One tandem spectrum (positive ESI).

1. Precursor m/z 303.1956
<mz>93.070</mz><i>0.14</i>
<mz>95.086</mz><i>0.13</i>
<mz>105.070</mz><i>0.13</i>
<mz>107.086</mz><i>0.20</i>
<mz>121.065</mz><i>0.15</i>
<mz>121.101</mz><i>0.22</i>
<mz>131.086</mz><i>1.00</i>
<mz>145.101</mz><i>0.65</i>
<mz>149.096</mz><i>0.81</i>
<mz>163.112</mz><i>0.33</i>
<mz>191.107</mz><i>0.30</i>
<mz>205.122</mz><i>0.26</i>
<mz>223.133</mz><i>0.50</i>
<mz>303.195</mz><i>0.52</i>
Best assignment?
Ion formula C19H27O3+; adduct and structure open. Retention time: 9.8 min.
Assigned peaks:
- 93.070 C7H9+
- 95.086 C7H11+
- 105.070 C8H9+ (loss of C11H18O3)
- 107.086 C8H11+ (loss of C11H16O3)
- 121.065 C8H9O+ (loss of C11H18O2)
- 121.101 C9H13+ (loss of C10H14O3)
- 163.112 C11H15O+ (loss of C8H12O2)
- 191.107 C12H15O2+ (loss of C7H12O)
- 205.122 C13H17O2+ (loss of C6H10O)
- 223.133 C13H19O3+ (loss of C6H8)
- 303.195 C19H27O3+ (precursor)

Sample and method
Source given for the study: Ocean Environmental Samples
Acquired on: Q Exactive
Method: Q Exactive
Setting: ocean, CCE P2107 cruise
Study: 220420 CCEP2107JA EnvMetabOrbi
